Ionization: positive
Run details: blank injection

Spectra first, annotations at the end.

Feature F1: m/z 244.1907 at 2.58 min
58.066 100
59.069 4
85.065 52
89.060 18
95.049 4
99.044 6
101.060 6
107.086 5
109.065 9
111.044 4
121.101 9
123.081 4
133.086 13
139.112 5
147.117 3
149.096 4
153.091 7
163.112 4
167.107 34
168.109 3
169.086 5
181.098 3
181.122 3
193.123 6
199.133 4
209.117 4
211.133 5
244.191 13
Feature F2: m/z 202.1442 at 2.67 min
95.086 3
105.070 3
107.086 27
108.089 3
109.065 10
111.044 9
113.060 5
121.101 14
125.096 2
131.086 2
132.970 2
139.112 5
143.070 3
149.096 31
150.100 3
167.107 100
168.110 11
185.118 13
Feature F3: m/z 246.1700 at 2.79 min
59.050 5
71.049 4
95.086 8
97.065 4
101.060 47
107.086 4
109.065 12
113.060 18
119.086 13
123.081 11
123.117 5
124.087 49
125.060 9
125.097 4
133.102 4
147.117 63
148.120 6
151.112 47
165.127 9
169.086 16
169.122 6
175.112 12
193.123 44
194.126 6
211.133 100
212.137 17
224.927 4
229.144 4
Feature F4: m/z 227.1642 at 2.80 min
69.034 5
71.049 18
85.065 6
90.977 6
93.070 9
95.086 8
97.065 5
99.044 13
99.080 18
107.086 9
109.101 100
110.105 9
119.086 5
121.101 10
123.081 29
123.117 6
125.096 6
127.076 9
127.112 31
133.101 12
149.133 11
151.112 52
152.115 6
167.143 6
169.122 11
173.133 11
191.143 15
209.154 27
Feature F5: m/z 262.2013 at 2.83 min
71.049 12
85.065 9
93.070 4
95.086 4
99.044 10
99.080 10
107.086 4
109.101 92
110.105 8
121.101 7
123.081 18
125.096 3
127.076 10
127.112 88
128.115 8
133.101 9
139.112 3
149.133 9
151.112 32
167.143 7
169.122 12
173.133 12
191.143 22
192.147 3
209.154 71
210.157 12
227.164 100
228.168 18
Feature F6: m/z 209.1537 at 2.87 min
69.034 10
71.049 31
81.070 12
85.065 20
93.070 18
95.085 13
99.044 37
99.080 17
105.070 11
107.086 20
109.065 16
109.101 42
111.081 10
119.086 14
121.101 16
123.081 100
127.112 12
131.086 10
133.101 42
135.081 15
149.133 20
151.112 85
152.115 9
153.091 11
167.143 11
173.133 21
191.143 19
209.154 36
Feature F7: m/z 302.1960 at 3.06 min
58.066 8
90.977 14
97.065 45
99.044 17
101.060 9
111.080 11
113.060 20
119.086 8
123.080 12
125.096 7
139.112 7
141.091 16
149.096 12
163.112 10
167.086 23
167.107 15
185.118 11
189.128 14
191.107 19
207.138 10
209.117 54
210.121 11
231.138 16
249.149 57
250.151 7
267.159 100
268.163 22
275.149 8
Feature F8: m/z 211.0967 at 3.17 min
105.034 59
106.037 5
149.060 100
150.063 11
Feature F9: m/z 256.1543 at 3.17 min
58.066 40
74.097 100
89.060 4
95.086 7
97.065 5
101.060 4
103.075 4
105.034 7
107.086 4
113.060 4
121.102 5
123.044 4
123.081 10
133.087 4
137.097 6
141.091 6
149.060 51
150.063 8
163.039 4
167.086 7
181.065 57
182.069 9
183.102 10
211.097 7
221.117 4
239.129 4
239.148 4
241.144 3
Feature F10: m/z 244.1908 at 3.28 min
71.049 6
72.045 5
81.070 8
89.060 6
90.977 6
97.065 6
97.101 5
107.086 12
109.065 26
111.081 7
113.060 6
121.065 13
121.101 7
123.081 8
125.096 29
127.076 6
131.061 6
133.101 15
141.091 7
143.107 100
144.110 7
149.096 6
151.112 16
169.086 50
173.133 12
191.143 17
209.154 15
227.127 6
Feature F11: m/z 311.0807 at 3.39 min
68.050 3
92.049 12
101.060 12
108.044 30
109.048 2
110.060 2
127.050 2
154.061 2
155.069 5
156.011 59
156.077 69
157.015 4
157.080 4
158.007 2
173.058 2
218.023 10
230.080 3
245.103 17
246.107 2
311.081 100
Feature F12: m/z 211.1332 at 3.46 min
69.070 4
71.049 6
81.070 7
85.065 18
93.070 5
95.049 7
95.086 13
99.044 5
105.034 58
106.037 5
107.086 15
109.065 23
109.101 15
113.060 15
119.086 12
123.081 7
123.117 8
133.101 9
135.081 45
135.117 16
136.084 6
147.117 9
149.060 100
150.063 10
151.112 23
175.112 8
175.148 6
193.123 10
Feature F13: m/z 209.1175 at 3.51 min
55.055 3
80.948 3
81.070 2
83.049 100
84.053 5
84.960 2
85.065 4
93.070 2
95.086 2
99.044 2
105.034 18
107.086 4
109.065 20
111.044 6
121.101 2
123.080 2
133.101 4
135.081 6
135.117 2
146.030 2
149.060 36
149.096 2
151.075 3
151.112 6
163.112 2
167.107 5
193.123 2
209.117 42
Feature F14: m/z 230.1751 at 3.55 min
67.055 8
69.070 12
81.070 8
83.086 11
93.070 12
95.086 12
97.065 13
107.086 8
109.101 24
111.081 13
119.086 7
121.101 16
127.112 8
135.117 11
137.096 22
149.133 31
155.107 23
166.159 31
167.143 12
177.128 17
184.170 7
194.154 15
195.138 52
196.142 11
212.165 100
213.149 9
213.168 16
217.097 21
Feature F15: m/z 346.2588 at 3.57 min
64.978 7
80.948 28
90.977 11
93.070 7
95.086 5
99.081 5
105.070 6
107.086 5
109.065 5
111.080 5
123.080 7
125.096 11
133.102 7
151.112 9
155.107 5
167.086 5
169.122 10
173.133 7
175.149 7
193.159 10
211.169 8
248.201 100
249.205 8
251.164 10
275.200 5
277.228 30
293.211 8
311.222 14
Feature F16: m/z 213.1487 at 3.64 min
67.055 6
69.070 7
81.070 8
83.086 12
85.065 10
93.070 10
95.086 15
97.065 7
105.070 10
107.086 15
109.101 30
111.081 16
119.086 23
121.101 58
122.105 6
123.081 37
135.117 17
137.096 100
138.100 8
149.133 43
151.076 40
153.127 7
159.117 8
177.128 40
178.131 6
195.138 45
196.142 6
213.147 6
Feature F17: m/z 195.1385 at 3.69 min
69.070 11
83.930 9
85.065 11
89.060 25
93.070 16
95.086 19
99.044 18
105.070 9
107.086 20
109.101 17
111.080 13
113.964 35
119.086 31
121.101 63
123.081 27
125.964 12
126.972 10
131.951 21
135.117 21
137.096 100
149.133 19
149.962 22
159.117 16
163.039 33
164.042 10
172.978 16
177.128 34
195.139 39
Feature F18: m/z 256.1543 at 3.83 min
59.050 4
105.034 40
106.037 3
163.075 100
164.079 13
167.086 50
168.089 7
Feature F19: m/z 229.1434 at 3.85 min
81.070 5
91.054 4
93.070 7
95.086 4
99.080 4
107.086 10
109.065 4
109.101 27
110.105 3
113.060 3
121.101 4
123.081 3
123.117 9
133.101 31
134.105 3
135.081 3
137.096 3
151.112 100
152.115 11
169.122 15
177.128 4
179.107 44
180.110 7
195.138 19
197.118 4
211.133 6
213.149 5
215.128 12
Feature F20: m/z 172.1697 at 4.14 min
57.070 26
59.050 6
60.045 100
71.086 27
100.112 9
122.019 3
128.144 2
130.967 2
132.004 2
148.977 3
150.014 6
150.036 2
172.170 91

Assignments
F1 (244.1907): Composition C13H26NO3+; not identified further.
Annotated peaks: 85.065 = C5H9O+ (C8H17NO2 lost) | 99.044 = C5H7O2+ (C8H19NO lost) | 101.060 = C5H9O2+ (C8H17NO lost) | 107.086 = C8H11+ (C5H15NO3 lost) | 109.065 = C7H9O+ (C6H17NO2 lost) | 111.044 = C6H7O2+ (C7H19NO lost) | 121.101 = C9H13+ (C4H13NO3 lost) | 123.081 = C8H11O+ (C5H15NO2 lost) | 139.112 = C9H15O+ (C4H11NO2 lost) | 149.096 = C10H13O+ (C3H13NO2 lost) | 167.107 = C10H15O2+ (C3H11NO lost) | 244.191 = C13H26NO3+ precursor
F2 (202.1442): Ion C10H20NO3+, likely [M+NH4]+ of C10H16O3; structure open. Likely class: Lactones.
Candidates for C10H16O3 [M+NH4]+, with the chance of each: CC(=O)CCCCC1CCC(=O)O1 (in silico) (0.17) | CC(=O)CCC1CC(=O)OC1(C)C (0.03) | 6,6-dimethyl-5-(2-oxopropyl)oxan-2-one, CC(=O)CC1CCC(=O)OC1(C)C (0.03) | none of these (0.77)
Annotated peaks: 107.086 = C8H11+ (C2H9NO3 lost) | 109.065 = C7H9O+ (C3H11NO2 lost) | 111.044 = C6H7O2+ (C4H13NO lost) | 113.060 = C6H9O2+ (C4H11NO lost) | 121.101 = C9H13+ (CH7NO3 lost) | 139.112 = C9H15O+ (CH5NO2 lost) | 149.096 = C10H13O+ (2 H2O + NH3 lost) | 167.107 = C10H15O2+ (H2O + NH3 lost) | 185.118 = C10H17O3+ (NH3 lost)
F3 (246.1700): Ion C12H24NO4+, likely [M+NH4]+ of C12H20O4; structure open.
Annotated peaks: 59.050 = C3H7O+ (C9H17NO3 lost) | 95.086 = C7H11+ (C5H13NO4 lost) | 101.060 = C5H9O2+ (C7H15NO2 lost) | 109.065 = C7H9O+ (C5H15NO3 lost) | 113.060 = C6H9O2+ (C6H15NO2 lost) | 119.086 = C9H11+ (C3H13NO4 lost) | 123.081 = C8H11O+ (C4H13NO3 lost) | 123.117 = C9H15+ (C3H9NO4 lost) | 125.060 = C7H9O2+ (C5H15NO2 lost) | 133.102 = C10H13+ (C2H11NO4 lost) | 147.117 = C11H15+ (CH9NO4 lost) | 151.112 = C10H15O+ (C2H9NO3 lost) | 165.127 = C11H17O+ (CH7NO3 lost) | 169.086 = C9H13O3+ (C3H11NO lost) | 169.122 = C10H17O2+ (C2H7NO2 lost) | 175.112 = C12H15O+ (H9NO3 lost) | 193.123 = C12H17O2+ (2 H2O + NH3 lost) | 211.133 = C12H19O3+ (H2O + NH3 lost)
F4 (227.1642): Composition C13H23O3+; not identified further.
Annotated peaks: 69.034 = C4H5O+ (C9H18O2 lost) | 71.049 = C4H7O+ (C9H16O2 lost) | 85.065 = C5H9O+ (C8H14O2 lost) | 93.070 = C7H9+ (C6H14O3 lost) | 95.086 = C7H11+ (C6H12O3 lost) | 97.065 = C6H9O+ (C7H14O2 lost) | 99.044 = C5H7O2+ (C8H16O lost) | 99.080 = C6H11O+ (C7H12O2 lost) | 107.086 = C8H11+ (C5H12O3 lost) | 109.101 = C8H13+ (C5H10O3 lost) | 119.086 = C9H11+ (C4H12O3 lost) | 121.101 = C9H13+ (C4H10O3 lost) | 123.081 = C8H11O+ (C5H12O2 lost) | 123.117 = C9H15+ (C4H8O3 lost) | 125.096 = C8H13O+ (C5H10O2 lost) | 127.076 = C7H11O2+ (C6H12O lost) | 127.112 = C8H15O+ (C5H8O2 lost) | 133.101 = C10H13+ (C3H10O3 lost) | 149.133 = C11H17+ (C2H6O3 lost) | 151.112 = C10H15O+ (C3H8O2 lost) | 167.143 = C11H19O+ (C2H4O2 lost) | 169.122 = C10H17O2+ (C3H6O lost) | 173.133 = C13H17+ (3 H2O lost) | 191.143 = C13H19O+ (2 H2O lost) | 209.154 = C13H21O2+ (H2O lost)
F5 (262.2013): Ion C13H28NO4+, likely [M+NH4]+ of C13H24O4; structure open.
Candidates for C13H24O4 [M+NH4]+, with the chance of each: CC(=O)CCC(O)C1(C)CCC(C(C)(C)O)O1 (0.11) | none of these (0.89)
Annotated peaks: 71.049 = C4H7O+ (C9H21NO3 lost) | 85.065 = C5H9O+ (C8H19NO3 lost) | 95.086 = C7H11+ (C6H17NO4 lost) | 99.044 = C5H7O2+ (C8H21NO2 lost) | 99.080 = C6H11O+ (C7H17NO3 lost) | 107.086 = C8H11+ (C5H17NO4 lost) | 109.101 = C8H13+ (C5H15NO4 lost) | 121.101 = C9H13+ (C4H15NO4 lost) | 123.081 = C8H11O+ (C5H17NO3 lost) | 127.076 = C7H11O2+ (C6H17NO2 lost) | 127.112 = C8H15O+ (C5H13NO3 lost) | 133.101 = C10H13+ (C3H15NO4 lost) | 149.133 = C11H17+ (C2H11NO4 lost) | 151.112 = C10H15O+ (C3H13NO3 lost) | 167.143 = C11H19O+ (C2H9NO3 lost) | 169.122 = C10H17O2+ (C3H11NO2 lost) | 173.133 = C13H17+ (H11NO4 lost) | 191.143 = C13H19O+ (H9NO3 lost) | 209.154 = C13H21O2+ (2 H2O + NH3 lost) | 227.164 = C13H23O3+ (H2O + NH3 lost)
F6 (209.1537): Composition C13H21O2+; not identified further.
Annotated peaks: 69.034 = C4H5O+ (C9H16O lost) | 71.049 = C4H7O+ (C9H14O lost) | 81.070 = C6H9+ (C7H12O2 lost) | 85.065 = C5H9O+ (C8H12O lost) | 93.070 = C7H9+ (C6H12O2 lost) | 95.085 = C7H11+ (C6H10O2 lost) | 99.044 = C5H7O2+ (C8H14 lost) | 99.080 = C6H11O+ (C7H10O lost) | 105.070 = C8H9+ (C5H12O2 lost) | 107.086 = C8H11+ (C5H10O2 lost) | 109.065 = C7H9O+ (C6H12O lost) | 109.101 = C8H13+ (C5H8O2 lost) | 111.081 = C7H11O+ (C6H10O lost) | 119.086 = C9H11+ (C4H10O2 lost) | 121.101 = C9H13+ (C4H8O2 lost) | 123.081 = C8H11O+ (C5H10O lost) | 127.112 = C8H15O+ (C5H6O lost) | 131.086 = C10H11+ (C3H10O2 lost) | 133.101 = C10H13+ (C3H8O2 lost) | 135.081 = C9H11O+ (C4H10O lost) | 149.133 = C11H17+ (C2H4O2 lost) | 151.112 = C10H15O+ (C3H6O lost) | 153.091 = C9H13O2+ (C4H8 lost) | 167.143 = C11H19O+ (C2H2O lost) | 173.133 = C13H17+ (2 H2O lost) | 191.143 = C13H19O+ (H2O lost) | 209.154 = C13H21O2+ precursor
F7 (302.1960): Ion C15H28NO5+, likely [M+NH4]+ of C15H24O5; structure open.
Annotated peaks: 97.065 = C6H9O+ | 99.044 = C5H7O2+ | 101.060 = C5H9O2+ | 111.080 = C7H11O+ (C8H17NO4 lost) | 113.060 = C6H9O2+ (C9H19NO3 lost) | 119.086 = C9H11+ (C6H17NO5 lost) | 123.080 = C8H11O+ (C7H17NO4 lost) | 125.096 = C8H13O+ (C7H15NO4 lost) | 139.112 = C9H15O+ (C6H13NO4 lost) | 141.091 = C8H13O2+ (C7H15NO3 lost) | 149.096 = C10H13O+ (C5H15NO4 lost) | 163.112 = C11H15O+ (C4H13NO4 lost) | 167.107 = C10H15O2+ (C5H13NO3 lost) | 185.118 = C10H17O3+ (C5H11NO2 lost) | 189.128 = C13H17O+ (C2H11NO4 lost) | 191.107 = C12H15O2+ (C3H13NO3 lost) | 207.138 = C13H19O2+ (C2H9NO3 lost) | 209.117 = C12H17O3+ (C3H11NO2 lost) | 231.138 = C15H19O2+ (H9NO3 lost) | 249.149 = C15H21O3+ (2 H2O + NH3 lost) | 267.159 = C15H23O4+ (H2O + NH3 lost)
F8 (211.0967): Ion C11H15O4+, likely [M+H]+ of C11H14O4; structure open.
Candidates for C11H14O4 [M+H]+, with the chance of each: 2-(2-Hydroxyethoxy)ethyl benzoate, O=C(OCCOCCO)c1ccccc1 (0.54) | none of these (0.46)
Annotated peaks: 105.034 = C7H5O+ (C4H10O3 lost) | 149.060 = C9H9O2+ (C2H6O2 lost)
F9 (256.1543): Composition C13H22NO4+; not identified further. Likely class: Benzene and substituted derivatives.
Annotated peaks: 95.086 = C7H11+ (C6H11NO4 lost) | 97.065 = C6H9O+ (C7H13NO3 lost) | 103.075 = C5H11O2+ (C8H11NO2 lost) | 105.034 = C7H5O+ (C6H17NO3 lost) | 121.102 = C9H13+ (C4H9NO4 lost) | 123.044 = C7H7O2+ (C6H15NO2 lost) | 123.081 = C8H11O+ (C5H11NO3 lost) | 137.097 = C9H13O+ (C4H9NO3 lost) | 141.091 = C8H13O2+ (C5H9NO2 lost) | 167.086 = C13H11+ (H11NO4 lost) | 183.102 = C10H15O3+ (C3H7NO lost) | 211.097 = C11H15O4+ (C2H7N lost) | 221.117 = C13H17O3+ (H2O + NH3 lost)
F10 (244.1908): Ion C13H26NO3+, likely [M+NH4]+ of C13H22O3; structure open.
Annotated peaks: 71.049 = C4H7O+ (C9H19NO2 lost) | 81.070 = C6H9+ (C7H17NO3 lost) | 97.065 = C6H9O+ (C7H17NO2 lost) | 97.101 = C7H13+ (C6H13NO3 lost) | 107.086 = C8H11+ (C5H15NO3 lost) | 109.065 = C7H9O+ (C6H17NO2 lost) | 111.081 = C7H11O+ (C6H15NO2 lost) | 113.060 = C6H9O2+ (C7H17NO lost) | 121.065 = C8H9O+ (C5H17NO2 lost) | 121.101 = C9H13+ (C4H13NO3 lost) | 123.081 = C8H11O+ (C5H15NO2 lost) | 125.096 = C8H13O+ (C5H13NO2 lost) | 127.076 = C7H11O2+ (C6H15NO lost) | 133.101 = C10H13+ (C3H13NO3 lost) | 141.091 = C8H13O2+ (C5H13NO lost) | 143.107 = C8H15O2+ (C5H11NO lost) | 149.096 = C10H13O+ (C3H13NO2 lost) | 151.112 = C10H15O+ (C3H11NO2 lost) | 173.133 = C13H17+ (H9NO3 lost) | 191.143 = C13H19O+ (2 H2O + NH3 lost) | 209.154 = C13H21O2+ (H2O + NH3 lost)
F11 (311.0807): C12H14N4O4S, seen as [M+H]+. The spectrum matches Sulfadimethoxine, COc1cc(NS(=O)(=O)c2ccc(N)cc2)nc(OC)n1 (MSI level 2). Ambiguous: Sulfadoxine (COc1ncnc(NS(=O)(=O)c2ccc(N)cc2)c1OC) fits too. Compound class: Benzenoids > Benzene and substituted derivatives.
Annotated peaks: 92.049 = C6H6N+ | 108.044 = C6H6NO+ | 110.060 = C6H8NO+ | 127.050 = C5H7N2O2+ (C7H8N2O2S lost) | 154.061 = C6H8N3O2+ (C6H7NO2S lost) | 156.011 = C6H6NO2S+ (C6H9N3O2 lost) | 156.077 = C6H10N3O2+ (C6H5NO2S lost) | 218.023 = C6H8N3O4S+ (C6H7N lost) | 245.103 = C12H13N4O2+ (H2O2S lost) | 311.081 = C12H15N4O4S+ precursor
F12 (211.1332): Composition C12H19O3+; not identified further.
Annotated peaks: 69.070 = C5H9+ (C7H10O3 lost) | 71.049 = C4H7O+ (C8H12O2 lost) | 81.070 = C6H9+ (C6H10O3 lost) | 85.065 = C5H9O+ (C7H10O2 lost) | 93.070 = C7H9+ (C5H10O3 lost) | 95.049 = C6H7O+ (C6H12O2 lost) | 95.086 = C7H11+ (C5H8O3 lost) | 99.044 = C5H7O2+ (C7H12O lost) | 105.034 = C7H5O+ (C5H14O2 lost) | 107.086 = C8H11+ (C4H8O3 lost) | 109.065 = C7H9O+ (C5H10O2 lost) | 109.101 = C8H13+ (C4H6O3 lost) | 113.060 = C6H9O2+ (C6H10O lost) | 119.086 = C9H11+ (C3H8O3 lost) | 123.081 = C8H11O+ (C4H8O2 lost) | 123.117 = C9H15+ (C3H4O3 lost) | 133.101 = C10H13+ (C2H6O3 lost) | 135.081 = C9H11O+ (C3H8O2 lost) | 135.117 = C10H15+ (C2H4O3 lost) | 147.117 = C11H15+ (CH2O2 + H2O lost) | 149.060 = C9H9O2+ (C3H10O lost) | 151.112 = C10H15O+ (C2H4O2 lost) | 175.112 = C12H15O+ (2 H2O lost) | 193.123 = C12H17O2+ (H2O lost)
F13 (209.1175): Composition C12H17O3+; not identified further.
Annotated peaks: 83.049 = C5H7O+ (C7H10O2 lost) | 105.034 = C7H5O+ (C5H12O2 lost) | 109.065 = C7H9O+ (C5H8O2 lost) | 111.044 = C6H7O2+ (C6H10O lost) | 135.081 = C9H11O+ (C3H6O2 lost) | 149.060 = C9H9O2+ (C3H8O lost) | 151.112 = C10H15O+ (C2H2O2 lost) | 167.107 = C10H15O2+ (C2H2O lost) | 209.117 = C12H17O3+ precursor
F14 (230.1751): Composition C12H24NO3+; not identified further.
Annotated peaks: 67.055 = C5H7+ (C7H17NO3 lost) | 69.070 = C5H9+ (C7H15NO3 lost) | 81.070 = C6H9+ (C6H15NO3 lost) | 83.086 = C6H11+ (C6H13NO3 lost) | 93.070 = C7H9+ (C5H15NO3 lost) | 95.086 = C7H11+ (C5H13NO3 lost) | 97.065 = C6H9O+ (C6H15NO2 lost) | 107.086 = C8H11+ (C4H13NO3 lost) | 109.101 = C8H13+ (C4H11NO3 lost) | 111.081 = C7H11O+ (C5H13NO2 lost) | 119.086 = C9H11+ (C3H13NO3 lost) | 121.101 = C9H13+ (C3H11NO3 lost) | 127.112 = C8H15O+ (C4H9NO2 lost) | 135.117 = C10H15+ (C2H9NO3 lost) | 137.096 = C9H13O+ (C3H11NO2 lost) | 149.133 = C11H17+ (CH7NO3 lost) | 155.107 = C9H15O2+ (C3H9NO lost) | 166.159 = C11H20N+ (CH2O2 + H2O lost) | 167.143 = C11H19O+ (CH5NO2 lost) | 177.128 = C12H17O+ (2 H2O + NH3 lost) | 184.170 = C11H22NO+ (CH2O2 lost) | 194.154 = C12H20NO+ (2 H2O lost) | 195.138 = C12H19O2+ (H2O + NH3 lost) | 212.165 = C12H22NO2+ (H2O lost) | 213.149 = C12H21O3+ (NH3 lost)
F15 (346.2588): Composition C18H36NO5+; not identified further.
Annotated peaks: 93.070 = C7H9+ | 95.086 = C7H11+ | 99.081 = C6H11O+ | 105.070 = C8H9+ | 107.086 = C8H11+ | 109.065 = C7H9O+ | 111.080 = C7H11O+ | 123.080 = C8H11O+ | 125.096 = C8H13O+ | 133.102 = C10H13+ | 151.112 = C10H15O+ (C8H21NO4 lost) | 155.107 = C9H15O2+ (C9H21NO3 lost) | 167.086 = C13H11+ (C5H25NO5 lost) | 169.122 = C10H17O2+ (C8H19NO3 lost) | 173.133 = C13H17+ (C5H19NO5 lost) | 175.149 = C13H19+ (C5H17NO5 lost) | 211.169 = C13H23O2+ (C5H13NO3 lost) | 248.201 = C16H26NO+ (C2H10O4 lost) | 251.164 = C15H23O3+ (C3H13NO2 lost) | 275.200 = C18H27O2+ (H9NO3 lost) | 293.211 = C18H29O3+ (2 H2O + NH3 lost) | 311.222 = C18H31O4+ (H2O + NH3 lost)
F16 (213.1487): Composition C12H21O3+; not identified further.
Annotated peaks: 67.055 = C5H7+ (C7H14O3 lost) | 69.070 = C5H9+ (C7H12O3 lost) | 81.070 = C6H9+ (C6H12O3 lost) | 83.086 = C6H11+ (C6H10O3 lost) | 85.065 = C5H9O+ (C7H12O2 lost) | 93.070 = C7H9+ (C5H12O3 lost) | 95.086 = C7H11+ (C5H10O3 lost) | 97.065 = C6H9O+ (C6H12O2 lost) | 105.070 = C8H9+ (C4H12O3 lost) | 107.086 = C8H11+ (C4H10O3 lost) | 109.101 = C8H13+ (C4H8O3 lost) | 111.081 = C7H11O+ (C5H10O2 lost) | 119.086 = C9H11+ (C3H10O3 lost) | 121.101 = C9H13+ (C3H8O3 lost) | 123.081 = C8H11O+ (C4H10O2 lost) | 135.117 = C10H15+ (C2H6O3 lost) | 137.096 = C9H13O+ (C3H8O2 lost) | 149.133 = C11H17+ (CH2O2 + H2O lost) | 151.076 = C9H11O2+ (C3H10O lost) | 153.127 = C10H17O+ (C2H4O2 lost) | 159.117 = C12H15+ (3 H2O lost) | 177.128 = C12H17O+ (2 H2O lost) | 195.138 = C12H19O2+ (H2O lost) | 213.147 = C12H21O3+ precursor
F17 (195.1385): Composition C12H19O2+; not identified further. May be an in-source fragment of F16.
Annotated peaks: 69.070 = C5H9+ (C7H10O2 lost) | 85.065 = C5H9O+ (C7H10O lost) | 93.070 = C7H9+ (C5H10O2 lost) | 95.086 = C7H11+ (C5H8O2 lost) | 99.044 = C5H7O2+ (C7H12 lost) | 105.070 = C8H9+ (C4H10O2 lost) | 107.086 = C8H11+ (C4H8O2 lost) | 109.101 = C8H13+ (C4H6O2 lost) | 111.080 = C7H11O+ (C5H8O lost) | 119.086 = C9H11+ (C3H8O2 lost) | 121.101 = C9H13+ (C3H6O2 lost) | 123.081 = C8H11O+ (C4H8O lost) | 135.117 = C10H15+ (C2H4O2 lost) | 137.096 = C9H13O+ (C3H6O lost) | 149.133 = C11H17+ (CH2O2 lost) | 159.117 = C12H15+ (2 H2O lost) | 177.128 = C12H17O+ (H2O lost) | 195.139 = C12H19O2+ precursor
F18 (256.1543): Composition C13H22NO4+; not identified further. Likely class: Benzene and substituted derivatives.
Annotated peaks: 105.034 = C7H5O+ (C6H17NO3 lost) | 163.075 = C10H11O2+ (C3H11NO2 lost) | 167.086 = C13H11+ (H11NO4 lost)
F19 (229.1434): Composition C12H21O4+; not identified further.
Annotated peaks: 81.070 = C6H9+ (C6H12O4 lost) | 93.070 = C7H9+ (C5H12O4 lost) | 107.086 = C8H11+ (C4H10O4 lost) | 109.101 = C8H13+ (C4H8O4 lost) | 123.117 = C9H15+ (C3H6O4 lost) | 133.101 = C10H13+ (C2H8O4 lost) | 151.112 = C10H15O+ (C2H6O3 lost) | 169.122 = C10H17O2+ (C2H4O2 lost) | 179.107 = C11H15O2+ (CH6O2 lost) | 197.118 = C11H17O3+ (CH4O lost) | 211.133 = C12H19O3+ (H2O lost) | 215.128 = C11H19O4+ (CH2 lost)
F20 (172.1697): Ion C10H22NO+, likely [M+H]+ of C10H21NO; structure open.
Candidates for C10H21NO [M+H]+, with the chance of each: N-octan-3-ylacetamide, CCCCCC(CC)NC(C)=O (0.10) | none of these (0.90)
Annotated peaks: 57.070 = C4H9+ (C6H13NO lost) | 59.050 = C3H7O+ (C7H15N lost) | 60.045 = C2H6NO+ (C8H16 lost) | 71.086 = C5H11+ (C5H11NO lost) | 100.112 = C6H14N+ (C4H8O lost) | 172.170 = C10H22NO+ precursor
